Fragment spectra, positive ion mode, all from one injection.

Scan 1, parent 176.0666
60.0559 10
70.0288 5 C3H4NO+
70.0652 3
71.0129 1
74.0236 4 C2H4NO2+
84.0444 1
86.0711 2 C3H8N3+ (loss of C2H2O4)
88.0393 40 C3H6NO2+ (loss of C2H4N2O2)
97.0285 1
98.0349 2 C3H4N3O+ (loss of C2H6O3)
112.0392 1
112.0505 7 C4H6N3O+ (loss of CH2O2 + H2O)
113.0709 4
114.0548 1
115.0867 1
116.0342 9 C4H6NO3+ (loss of CH4N2O)
116.0454 2 C3H6N3O2+ (loss of C2H4O2)
122.0237 1
130.0611 8 C4H8N3O2+ (loss of CH2O2)
131.0452 16 C4H7N2O3+ (loss of CH3NO)
134.0448 29 C4H8NO4+ (loss of CH2N2)
140.0342 1
140.0453 1 C5H6N3O2+ (loss of 2 H2O)
158.0561 11 C5H8N3O3+ (loss of H2O)
159.0403 1 C5H7N2O4+ (loss of NH3)
159.0764 9
176.0667 100 precursor
-> Putatively Guanidinosuccinate (C5H9N3O4, [M+H]+): N=C(N)NC(CC(=O)O)C(=O)O. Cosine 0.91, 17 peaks. RT 1.7 min.

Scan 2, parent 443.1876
60.0446 2
98.0601 2
126.0549 16 C6H8NO2+
138.0550 28 C7H8NO2+
144.0655 12 C6H10NO3+
168.0656 22 C8H10NO3+
186.0761 41 C8H12NO4+
204.0866 100 C8H14NO5+
222.0970 19 C8H16NO6+
-> Ion formula probably C16H31N2O12+. Likely class: Organooxygen compounds. Estimated probability 0.82. RT 1.8 min.

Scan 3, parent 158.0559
56.9651 9
88.0392 4 C3H6NO2+ (loss of C2H2N2O)
97.0285 2
98.0349 100 C3H4N3O+ (loss of C2H4O2)
98.0597 2
112.0504 3
140.0019 5
140.0454 23 C5H6N3O2+ (loss of H2O)
158.0557 33 precursor
-> Composition C5H8N3O3+; not identified further. Likely class: Carboxylic acids and derivatives. Estimated probability 1.00. RT 1.8 min.

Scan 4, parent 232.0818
57.0339 2 C3H5O+
61.0286 4 C2H5O2+
68.0496 5 C4H6N+
73.0284 2 C3H5O2+
80.0495 2 C5H6N+
82.0650 2 C5H8N+
84.0443 2 C4H6NO+
85.0284 6 C4H5O2+
94.0287 3 C5H4NO+
97.0285 2 C5H5O2+
98.0601 2
103.0390 20 C4H7O3+
106.0653 2
108.0442 2 C6H6NO+
110.0600 5 C6H8NO+
112.0393 42 C5H6NO2+
122.0602 2 C7H8NO+
124.0392 5 C6H6NO2+
124.0757 2 C7H10NO+
126.0549 3 C6H8NO2+
127.0627 1
134.0600 2
136.0393 2 C7H6NO2+ (loss of C2H8O4)
142.0500 3 C6H8NO3+ (loss of C3H6O3)
144.0656 11 C6H10NO3+ (loss of C3H4O3)
150.0551 3 C8H8NO2+ (loss of CH6O4)
152.0707 3 C8H10NO2+ (loss of CH4O4)
154.0498 12 C7H8NO3+ (loss of C2H6O3)
168.0655 6 C8H10NO3+ (loss of CH2O2 + H2O)
170.0448 4 C7H8NO4+ (loss of C2H6O2)
170.0812 3 C8H12NO3+ (loss of CH2O3)
178.0500 3 C9H8NO3+ (loss of 3 H2O)
186.0760 19 C8H12NO4+ (loss of CH2O2)
196.0607 4 C9H10NO4+ (loss of 2 H2O)
214.0709 16 C9H12NO5+ (loss of H2O)
232.0814 100 precursor
-> Composition C9H14NO6+; not identified further. Estimated probability 1.00. RT 1.7 min.

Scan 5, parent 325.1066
61.0286 3
84.0443 3
85.0283 2
91.0389 6 C3H7O3+
96.0445 3
97.0286 5 C5H5O2+
98.0599 3
122.0271 10 C3H8NO2S+
126.0549 29 C6H8NO2+
127.0391 2
130.0867 3
138.0549 100 C7H8NO2+
144.0655 23 C6H10NO3+
145.0497 3
147.1126 9 C6H15N2O2+
158.0262 4
163.0591 3
168.0655 56 C8H10NO3+
186.0761 63 C8H12NO4+
200.0381 20 C8H10NO3S+
212.0378 3
229.0642 4 C9H13N2O3S+ (loss of C2H8O4)
230.0479 8 C9H12NO4S+ (loss of C2H9NO3)
236.0589 2
248.0579 11 C9H14NO5S+ (loss of C2H7NO2)
261.0811 3
271.0656 5
289.0744 14
307.0948 29 C11H19N2O6S+ (loss of H2O)
325.1023 6
-> Ion C11H21N2O7S+, likely [M+H]+ of C11H20N2O7S; structure open. Estimated probability 0.92. RT 1.8 min.
Structure candidates for C11H20N2O7S [M+H]+, most likely first: CC(=O)NC1C(NC(CS)C(=O)O)OC(CO)C(O)C1O: 0.13 | CC(=O)NC1C(SCC(N)C(=O)O)OC(CO)C(O)C1O: 0.06 | CC(=O)NC1C(O)OC(CO)C(O)C1OC(C)C(=O)NS (in silico): 0.04 | none of these: 0.77

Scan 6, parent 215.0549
55.0182 12 C3H3O+
67.0543 5 C5H7+
69.0336 3
72.0808 2
73.0284 7 C3H5O2+
74.0965 3
79.0542 6 C6H7+
81.0335 5 C5H5O+
85.0284 10 C4H5O2+
95.0491 18 C6H7O+
97.0285 12 C5H5O2+
101.0234 3
107.0491 5 C7H7O+
109.0285 8 C6H5O2+
111.0440 3
121.0284 100 C7H5O2+ (loss of C2H6O4)
123.0440 28 C7H7O2+ (loss of C2H4O4)
125.0233 21 C6H5O3+ (loss of C3H6O3)
133.0284 4
135.0443 4
137.0231 2
139.0391 8 C7H7O3+ (loss of C2H4O3)
141.0186 4
141.0548 2
143.0341 2
149.0233 3
151.0390 53 C8H7O3+ (loss of CH2O2 + H2O)
155.0336 3
167.0339 21 C8H7O4+ (loss of CH4O2)
169.0496 14 C8H9O4+ (loss of CH2O2)
171.0289 3
179.0339 11 C9H7O4+ (loss of 2 H2O)
179.0531 3
185.0446 10 C8H9O5+ (loss of CH2O)
197.0446 57 C9H9O5+ (loss of H2O)
215.0549 19 precursor
-> Composition C9H11O6+; not identified further. Estimated probability 1.00. RT 1.8 min.

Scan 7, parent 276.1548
60.0446 2
84.0443 5 C4H6NO+
84.0807 41 C5H10N+
121.0284 6
123.0336 2
126.0548 3
129.1024 5 C6H13N2O+
130.0498 10 C5H8NO3+
130.0863 72 C6H12NO2+
147.1128 100 C6H15N2O2+
167.0339 3
167.1178 8 C9H15N2O+
169.0385 5
181.0386 2
198.0655 2
199.0493 5
213.1232 17 C10H17N2O3+ (loss of CH5NO2)
216.0759 2
234.0065 2
258.1448 6 C11H20N3O4+ (loss of H2O)
259.1286 21 C11H19N2O5+ (loss of NH3)
276.1548 29 precursor
-> C11H21N3O5, [M+H]+: NC(CCCCNC(=O)CCC(N)C(=O)O)C(=O)O or an isomer (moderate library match). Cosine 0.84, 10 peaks. RT 1.9 min.

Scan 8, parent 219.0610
60.0448 5 C2H6NO+
61.0398 9
70.0288 11 C3H4NO+
71.0129 5 C3H3O2+
73.0286 4
84.0445 8 C4H6NO+
84.0809 4
85.0284 5 C4H5O2+
96.0445 8 C5H6NO+
97.0284 19 C5H5O2+
112.0393 9 C5H6NO2+
113.0232 5 C5H5O3+
114.0551 5 C5H8NO2+
119.0189 3
122.0238 4
127.0502 7 C5H7N2O2+ (loss of C2H4O4)
129.0032 25
130.0500 6 C5H8NO3+ (loss of C2H3NO3)
132.0658 10 C5H10NO3+ (loss of C2HNO3)
140.0343 14 C6H6NO3+ (loss of CH5NO3)
141.0183 8 C6H5O4+ (loss of CH6N2O2)
143.0187 13
147.0139 71
148.0605 6 C5H10NO4+ (loss of C2HNO2)
155.0189 8
155.0454 3
156.0658 8
158.0448 63 C6H8NO4+ (loss of CH3NO2)
159.0140 31
161.0298 10
171.0141 5
173.0292 13
176.0554 100 C6H10NO5+ (loss of HNCO)
177.0244 29
201.0506 7 C7H9N2O5+ (loss of H2O)
219.0629 19 precursor
-> Composition C7H11N2O6+; not identified further. Estimated probability 1.00. RT 1.7 min.

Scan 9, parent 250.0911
57.0337 3
61.0286 7 C2H5O2+
68.0496 9 C4H6N+
73.0283 4
80.0494 4 C5H6N+
81.0335 6 C5H5O+
85.0284 15 C4H5O2+
88.0391 3
94.0287 6 C5H4NO+
103.0390 44 C4H7O3+
106.0650 3
108.0444 5 C6H6NO+
109.0285 2
110.0601 9 C6H8NO+
112.0392 100 C5H6NO2+
124.0393 9 C6H6NO2+
126.0548 2
130.0499 4 C5H8NO3+
134.0601 4
136.0393 3
150.0551 6 C8H8NO2+
152.0347 2
152.0706 6 C8H10NO2+ (loss of CH6O5)
154.0498 29 C7H8NO3+ (loss of C2H8O4)
158.0446 2
168.0655 8 C8H10NO3+ (loss of CH6O4)
170.0811 8 C8H12NO3+ (loss of CH4O4)
178.0496 5 C9H8NO3+ (loss of H8O4)
184.0607 2
186.0761 7 C8H12NO4+ (loss of CH2O2 + H2O)
196.0605 8 C9H10NO4+ (loss of 3 H2O)
214.0709 15 C9H12NO5+ (loss of 2 H2O)
232.0814 36 C9H14NO6+ (loss of H2O)
250.0920 63 precursor
-> Ion C9H16NO7+, likely [M+H]+ of C9H15NO7; structure open. Estimated probability 0.91. RT 1.7 min.

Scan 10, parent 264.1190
60.0446 10 C2H6NO+
81.0334 3
84.0443 13 C4H6NO+
85.0283 3
88.0393 7 C3H6NO2+
97.0282 2
98.0601 3
100.0393 5 C4H6NO2+
102.0549 3
103.0390 3
118.0498 3
120.0653 2
123.0440 22 C7H7O2+
126.0549 69 C6H8NO2+
127.0389 3
132.0658 6 C5H10NO3+
138.0546 8 C7H8NO2+
144.0655 13 C6H10NO3+
150.0544 4 C8H8NO2+
151.0388 3
156.0655 4 C7H10NO3+
168.0655 10 C8H10NO3+ (loss of CH8N2O3)
169.0492 4
186.0760 100 C8H12NO4+ (loss of CH6N2O2)
204.0866 85 C8H14NO5+ (loss of CH4N2O)
219.0168 2
222.0971 11 C8H16NO6+ (loss of CH2N2)
228.0865 8
246.0970 27
-> Ion formula probably C9H18N3O6+. Estimated probability 0.61. RT 1.8 min.

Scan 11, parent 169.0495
55.0182 13 C3H3O+
67.0543 18 C5H7+
69.0336 20 C4H5O+
71.0128 5 C3H3O2+ (loss of C5H6O2)
71.0491 4 C4H7O+ (loss of C4H2O3)
73.0284 5 C3H5O2+ (loss of C5H4O2)
75.0271 3
79.0543 3
81.0336 13 C5H5O+ (loss of C3H4O3)
83.0492 14 C5H7O+ (loss of C3H2O3)
85.0284 10 C4H5O2+ (loss of C4H4O2)
95.0491 36 C6H7O+ (loss of C2H2O3)
97.0284 36 C5H5O2+ (loss of C3H4O2)
99.0440 5 C5H7O2+ (loss of C3H2O2)
101.0235 5 C4H5O3+ (loss of C4H4O)
109.0284 40 C6H5O2+ (loss of C2H4O2)
111.0440 42 C6H7O2+ (loss of C2H2O2)
113.0598 3
119.0188 6
123.0440 76 C7H7O2+ (loss of CH2O2)
124.9687 17
125.0233 13 C6H5O3+ (loss of C2H4O)
126.0219 3
126.0306 3
126.0551 4
127.0390 5 C6H7O3+ (loss of C2H2O)
127.0585 6
131.0190 4
139.0393 18 C7H7O3+ (loss of CH2O)
139.0585 13
140.0490 3
141.0413 8
141.0546 12 C7H9O3+ (loss of CO)
145.0346 4
151.0390 31 C8H7O3+ (loss of H2O)
169.0497 100 precursor
-> Composition C8H9O4+; not identified further. Estimated probability 1.00. RT 1.7 min.

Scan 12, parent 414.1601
57.0338 2
60.0446 15 C2H6NO+
71.0492 3
73.0285 2
75.0441 32 C3H7O2+
85.0284 42 C4H5O2+
88.0394 3
91.0390 3
97.0285 10 C5H5O2+
101.0597 4
106.0499 100 C3H8NO3+
109.0285 3
111.0439 3
127.0390 16 C6H7O3+
129.0547 8 C6H9O3+
130.0499 2
145.0496 29 C6H9O4+
147.0652 5 C6H11O4+
163.0597 4
172.0603 6 C7H10NO4+
198.0755 3
216.0865 10 C9H14NO5+
234.0973 13 C9H16NO6+
252.1074 3
414.1592 3 precursor
-> Ion C15H28NO12+, likely [M+H]+ of C15H27NO12; structure open. Estimated probability 0.99. RT 1.8 min.

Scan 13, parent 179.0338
53.0388 2
55.0181 3
67.0544 6
68.9972 4
79.0542 18 C6H7+ (loss of C3O4)
81.0336 5 C5H5O+ (loss of C4H2O3)
95.0127 2
95.0491 13 C6H7O+ (loss of C3O3)
105.0335 16 C7H5O+ (loss of C2H2O3)
106.0412 2
107.0491 11 C7H7O+ (loss of C2O3)
109.0286 5 C6H5O2+ (loss of C3H2O2)
123.0440 26 C7H7O2+ (loss of C2O2)
133.0277 7 C8H5O2+ (loss of CH2O2)
134.0362 19 C8H6O2+•
135.0075 2
135.0441 5 C8H7O2+ (loss of CO2)
151.0390 100 C8H7O3+ (loss of CO)
161.0288 7
179.0340 78 precursor
-> Ion C9H7O4+, likely [M+H]+ of C9H6O4; structure open. Estimated probability 0.93. RT 1.7 min.

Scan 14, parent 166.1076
56.0498 6 C3H6N+
58.0654 2 C3H8N+
74.0237 13 C2H4NO2+ (loss of C4H12O2)
74.0600 4 C3H8NO+ (loss of C3H8O3)
75.0264 3
86.0601 1
92.0495 1
94.0649 1
101.0083 1
102.0550 3 C4H8NO2+ (loss of C2H8O2)
118.0862 29 C5H12NO2+ (loss of CH4O2)
119.0189 5
120.0443 4
121.0285 2
122.0812 2 C4H12NO3+ (loss of C2H4O)
137.0293 1
138.0551 1
142.0347 1
148.0394 1
149.0267 2
160.0454 1
166.1073 100 precursor
-> Composition C6H16NO4+; not identified further. Estimated probability 1.00. RT 1.8 min.
Structure candidates for C6H15NO4 [M+H]+, most likely first: 2-hydroxy-N,N-bis(2-hydroxyethyl)ethanamine oxide, [O-][N+](CCO)(CCO)CCO: 0.48 | none of these: 0.52

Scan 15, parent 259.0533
73.0284 1
83.0216 4
87.0998 1
97.0283 1
104.1069 13
105.1102 18
124.9999 2
125.0321 23 C3H6N2NaO2+
155.0426 2 C4H8N2NaO3+
157.0107 14 C4H6NaO5+
163.0000 1
180.0269 1 C6H7NNaO4+ (loss of CH5NO3)
184.0734 1
185.0760 1
193.0631 1
194.0445 1
199.0209 2 C6H8NaO6+ (loss of CH4N2O)
211.0713 1
213.0484 2 C6H10N2NaO5+ (loss of CH2O2)
213.1231 1
223.0324 3
241.0418 5
242.0267 1 C7H9NNaO7+ (loss of NH3)
259.0534 100 precursor
-> Ion C7H12N2NaO7+, likely [M+Na]+ of C7H12N2O7; structure open. Estimated probability 0.98. RT 1.7 min.
Structure candidates for C7H12N2O7 [M+Na]+, most likely first: NC(=O)NC(C=O)C(O)C(O)C(O)C(=O)O (in silico): 0.11 | none of these: 0.89

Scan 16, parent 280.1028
60.0446 4 C2H6NO+
69.0335 4
81.0334 7 C5H5O+
84.0444 10 C4H6NO+
85.0283 7 C4H5O2+
97.0282 20 C5H5O2+
115.0392 6 C5H7O3+
126.0551 8 C6H8NO2+
128.0343 4 C5H6NO3+
130.0497 21 C5H8NO3+
138.0552 18 C7H8NO2+
148.0151 4
148.0603 4
156.0655 17 C7H10NO3+
180.0653 27 C9H10NO3+
182.0811 5 C9H12NO3+ (loss of CH6O5)
184.0604 19 C8H10NO4+ (loss of C2H8O4)
185.0381 5
189.0074 5
190.0253 4
196.0600 28 C9H10NO4+ (loss of CH8O4)
198.0755 10 C9H12NO4+ (loss of CH6O4)
202.0709 58 C8H12NO5+ (loss of C2H6O3)
203.0529 4
208.0605 14 C10H10NO4+ (loss of H8O4)
214.0707 9 C9H12NO5+ (loss of CH6O3)
216.0866 14 C9H14NO5+ (loss of CH2O2 + H2O)
219.0179 5
226.0709 77 C10H12NO5+ (loss of 3 H2O)
244.0815 23 C10H14NO6+ (loss of 2 H2O)
262.0465 5
262.0643 6
262.0917 100 C10H16NO7+ (loss of H2O)
263.1234 13
271.0667 5
280.1030 28 precursor
-> Ion C10H18NO8+, likely [M+H]+ of C10H17NO8; structure open. Estimated probability 0.95. RT 1.8 min.

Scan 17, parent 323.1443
60.0446 11 C2H6NO+
81.0334 6 C5H5O+
84.0445 12 C4H6NO+
84.0808 18 C5H10N+
96.0444 5 C5H6NO+
97.0282 19 C5H5O2+
102.0548 6 C4H8NO2+
120.0656 26 C4H10NO3+
126.0549 100 C6H8NO2+
128.0705 12 C6H10NO2+
130.0499 29 C5H8NO3+
130.0863 28 C6H12NO2+
138.0551 19 C7H8NO2+
144.0653 25 C6H10NO3+
147.1128 12 C6H15N2O2+
168.0644 13
186.0759 41 C8H12NO4+
198.0759 10 C9H12NO4+
203.0513 7 C3H11N2O8+
204.0865 38 C8H14NO5+
206.0450 6 C10H8NO4+
208.0602 19 C10H10NO4+
225.0873 7 C10H13N2O4+ (loss of C2H10O4)
225.1229 18 C11H17N2O3+ (loss of CH6O5)
227.1021 11 C10H15N2O4+ (loss of C2H8O4)
235.0664 15
252.0495 6
263.0249 6
263.0608 7
270.0609 36
281.0718 5
287.0871 31
287.1232 15 C12H19N2O6+ (loss of 2 H2O)
305.0975 6
305.1341 5 C12H21N2O7+ (loss of H2O)
323.1452 64 precursor
-> Ion formula probably C12H23N2O8+. Estimated probability 0.84. RT 1.7 min.
Structure candidates, most likely first: 3-O-(N-acetyl-glucosaminyl)-threonine, CC(=O)NC1C(OC(C)C(N)C(=O)O)OC(CO)C(O)C1O as [M+H]+: 0.30 | CC(=O)NC1C(OCCOOC=CN)OC(CO)C(O)C1O as [M+H]+: 0.06 | lactosediamine, NC(C=O)C(O)C(OC1OC(CO)C(O)C(O)C1N)C(O)CO as [M+H-H2O]+: 0.04 | none of these: 0.60

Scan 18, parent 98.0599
53.0389 34 C4H5+ (loss of CH3NO)
55.0181 1
55.0546 8 C4H7+ (loss of HNCO)
56.0498 10 C3H6N+ (loss of C2H2O)
56.9425 3
56.9651 3
68.0496 4 C4H6N+ (loss of CH2O)
69.0335 2
70.0288 3 C3H4NO+ (loss of C2H4)
70.0369 2
70.0652 25 C4H8N+ (loss of CO)
72.9371 4
80.0494 8 C5H6N+ (loss of H2O)
81.0335 43 C5H5O+ (loss of NH3)
90.9477 2
98.0600 100 precursor
-> Composition C5H8NO+; not identified further. Estimated probability 1.00. RT 1.7 min.

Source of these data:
Sample origin: Homo sapiens
Sample: method: LC-MS/MS positive, data-dependent MS2 setting IE1; material: meconium
Title: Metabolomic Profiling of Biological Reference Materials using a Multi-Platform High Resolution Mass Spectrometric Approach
